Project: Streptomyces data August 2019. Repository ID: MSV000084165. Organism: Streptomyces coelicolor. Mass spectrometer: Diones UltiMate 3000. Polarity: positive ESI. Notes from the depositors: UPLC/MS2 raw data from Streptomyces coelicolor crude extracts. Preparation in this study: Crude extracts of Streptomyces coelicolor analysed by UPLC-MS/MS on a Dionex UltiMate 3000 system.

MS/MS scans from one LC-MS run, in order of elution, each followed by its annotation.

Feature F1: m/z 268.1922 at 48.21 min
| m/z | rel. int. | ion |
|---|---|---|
| 85.102 | 37 | C6H13+ |
| 93.071 | 28 | C7H9+ |
| 113.097 | 55 | C7H13O+ |
| 121.065 | 100 | C8H9O+ |
| 122.060 | 12 | C7H8NO+ |
| 123.044 | 23 | C7H7O2+ |
| 138.091 | 12 | C8H12NO+ |
| 149.060 | 37 |  |
| 232.170 | 16 | C15H22NO+ loss of 2 H2O |
| 233.154 | 10 | C15H21O2+ loss of H2O + NH3 |
Best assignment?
Composition C15H26NO3+; not identified further.

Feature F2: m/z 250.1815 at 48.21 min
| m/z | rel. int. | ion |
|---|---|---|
| 121.065 | 13 | C8H9O+ |
| 122.060 | 100 | C7H8NO+ |
| 138.091 | 28 | C8H12NO+ |
| 148.076 | 39 | C9H10NO+ |
| 149.060 | 85 | C9H9O2+ |
| 163.075 | 12 | C10H11O2+ loss of C5H13N |
| 187.148 | 10 | C14H19+ loss of CH5NO2 |
| 204.175 | 11 | C14H22N+ loss of CH2O2 |
| 232.170 | 92 | C15H22NO+ loss of H2O |
| 250.180 | 16 | C15H24NO2+ (precursor) |
Which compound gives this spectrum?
Ion C15H24NO2+, likely [M+H]+ of C15H23NO2; structure open.

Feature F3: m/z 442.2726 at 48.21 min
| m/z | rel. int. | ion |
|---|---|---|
| 175.087 | 7 | C10H11N2O+ |
| 177.066 | 94 | C9H9N2O2+ |
| 266.211 | 11 | C16H28NO2+ |
| 316.191 | 6 | C19H26NO3+ |
| 318.207 | 9 | C19H28NO3+ |
| 334.201 | 16 | C19H28NO4+ |
| 392.234 | 9 | C24H30N3O2+ loss of CH6O2 |
| 410.244 | 43 | C24H32N3O3+ loss of CH4O |
| 424.257 | 8 |  |
| 442.271 | 100 | C25H36N3O4+ (precursor) |
What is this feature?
Composition C25H36N3O4+; not identified further.

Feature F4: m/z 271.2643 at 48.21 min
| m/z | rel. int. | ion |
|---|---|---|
| 57.071 | 56 | C4H9+ |
| 69.071 | 21 | C5H9+ |
| 71.086 | 43 | C5H11+ |
| 83.086 | 23 | C6H11+ |
| 85.102 | 19 | C6H13+ |
| 97.102 | 17 | C7H13+ |
| 99.081 | 17 | C6H11O+ |
| 103.076 | 35 | C5H11O2+ |
| 117.091 | 20 | C6H13O2+ |
| 271.263 | 100 | C17H35O2+ (precursor) |
Best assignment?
Ion C17H35O2+, likely [M+H]+ of C17H34O2; structure open. Class: Fatty Acyls.
Ranked candidates for C17H34O2 [M+H]+: Methyl hexadecanoate, CCCCCCCCCCCCCCCC(=O)OC: 0.37 | none of these: 0.63

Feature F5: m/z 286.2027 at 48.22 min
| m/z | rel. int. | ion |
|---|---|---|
| 71.050 | 42 | C4H7O+ |
| 81.071 | 4 | C6H9+ |
| 95.086 | 14 | C7H11+ |
| 99.081 | 4 | C6H11O+ |
| 100.040 | 100 | C4H6NO2+ |
| 109.102 | 8 | C8H13+ |
| 111.117 | 6 |  |
| 118.050 | 4 | C4H8NO3+ |
| 151.148 | 16 |  |
| 169.159 | 31 |  |
Best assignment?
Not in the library, but it fragments like GABA-C11:0 (CCCCCCCCCCC(=O)NCCCC(=O)O) offset by +13.9793 = +O -H2. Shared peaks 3, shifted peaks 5. That gives C15H27NO4 ([M+H]+). Treat the relationship as a lead only.

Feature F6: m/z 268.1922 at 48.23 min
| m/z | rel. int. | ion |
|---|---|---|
| 85.102 | 36 | C6H13+ |
| 93.071 | 26 | C7H9+ |
| 113.097 | 52 | C7H13O+ |
| 121.065 | 100 | C8H9O+ |
| 122.060 | 11 | C7H8NO+ |
| 123.044 | 23 | C7H7O2+ |
| 138.091 | 11 | C8H12NO+ |
| 149.060 | 40 |  |
| 232.170 | 15 | C15H22NO+ loss of 2 H2O |
| 233.154 | 11 | C15H21O2+ loss of H2O + NH3 |
Which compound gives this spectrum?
Composition C15H26NO3+; not identified further.

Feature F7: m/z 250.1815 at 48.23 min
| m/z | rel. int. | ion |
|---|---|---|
| 121.065 | 13 | C8H9O+ |
| 122.060 | 100 | C7H8NO+ |
| 123.044 | 9 | C7H7O2+ |
| 138.091 | 28 | C8H12NO+ |
| 148.076 | 37 | C9H10NO+ |
| 149.060 | 77 | C9H9O2+ |
| 163.075 | 13 | C10H11O2+ loss of C5H13N |
| 204.175 | 11 | C14H22N+ loss of CH2O2 |
| 232.170 | 97 | C15H22NO+ loss of H2O |
| 250.180 | 16 | C15H24NO2+ (precursor) |
Annotation?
Ion C15H24NO2+, likely [M+H]+ of C15H23NO2; structure open.

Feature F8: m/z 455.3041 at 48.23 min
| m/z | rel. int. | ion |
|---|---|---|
| 196.206 | 4 | C13H26N+ |
| 204.114 | 5 | C11H14N3O+ |
| 206.093 | 20 | C10H12N3O2+ |
| 224.200 | 5 |  |
| 232.108 | 18 | C12H14N3O2+ |
| 347.232 | 4 | C20H31N2O3+ |
| 394.249 | 7 | C24H32N3O2+ loss of C2H7NO |
| 437.291 | 11 | C26H37N4O2+ loss of H2O |
| 438.274 | 7 | C26H36N3O3+ loss of NH3 |
| 455.302 | 100 | C26H39N4O3+ (precursor) |
Identity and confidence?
Composition C26H39N4O3+; not identified further.

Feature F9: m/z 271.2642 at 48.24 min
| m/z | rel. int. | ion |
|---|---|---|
| 55.055 | 15 | C4H7+ |
| 57.071 | 54 | C4H9+ |
| 69.071 | 22 | C5H9+ |
| 71.086 | 35 | C5H11+ |
| 83.086 | 25 | C6H11+ |
| 97.102 | 18 | C7H13+ |
| 99.081 | 18 | C6H11O+ |
| 103.076 | 42 | C5H11O2+ |
| 117.091 | 18 | C6H13O2+ |
| 271.263 | 100 | C17H35O2+ (precursor) |
Identity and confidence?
Ion C17H35O2+, likely [M+H]+ of C17H34O2; structure open.
Ranked candidates for C17H34O2 [M+H]+: Methyl hexadecanoate, CCCCCCCCCCCCCCCC(=O)OC: 0.38 | none of these: 0.62

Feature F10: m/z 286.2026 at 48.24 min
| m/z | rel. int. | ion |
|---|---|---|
| 71.050 | 43 | C4H7O+ |
| 72.045 | 4 |  |
| 81.071 | 5 | C6H9+ |
| 95.086 | 14 | C7H11+ |
| 99.081 | 3 | C6H11O+ |
| 100.040 | 100 | C4H6NO2+ |
| 109.102 | 7 | C8H13+ |
| 111.117 | 5 |  |
| 151.148 | 14 |  |
| 169.159 | 25 |  |
What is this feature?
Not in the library, but it fragments like GABA-C11:0 (CCCCCCCCCCC(=O)NCCCC(=O)O) offset by +13.9793 = +O -H2. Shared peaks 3, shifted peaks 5. That gives C15H27NO4 ([M+H]+). The link is tentative.

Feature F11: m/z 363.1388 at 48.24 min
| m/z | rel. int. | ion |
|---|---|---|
| 69.034 | 100 | C4H5O+ |
| 100.076 | 73 | C5H10NO+ |
| 132.048 | 76 | C5H10NOS+ |
| 144.065 | 43 | C6H10NO3+ |
| 152.053 | 38 | C8H10NS+ |
| 176.038 | 56 | C6H10NO3S+ |
| 204.048 | 33 | C11H10NOS+ |
| 218.063 | 73 | C12H12NOS+ |
| 220.080 | 37 | C12H14NOS+ |
| 221.074 | 24 | C11H13N2OS+ |
Which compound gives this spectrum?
Ion C18H23N2O4S+, likely [M+H]+ of C18H22N2O4S; structure open.

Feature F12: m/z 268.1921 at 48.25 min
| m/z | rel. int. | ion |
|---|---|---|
| 85.102 | 37 | C6H13+ |
| 93.071 | 26 | C7H9+ |
| 113.097 | 53 | C7H13O+ |
| 121.065 | 100 | C8H9O+ |
| 122.060 | 12 | C7H8NO+ |
| 123.044 | 23 | C7H7O2+ |
| 138.091 | 11 | C8H12NO+ |
| 149.060 | 39 |  |
| 232.170 | 16 | C15H22NO+ loss of 2 H2O |
| 233.154 | 10 | C15H21O2+ loss of H2O + NH3 |
Which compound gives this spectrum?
Composition C15H26NO3+; not identified further.
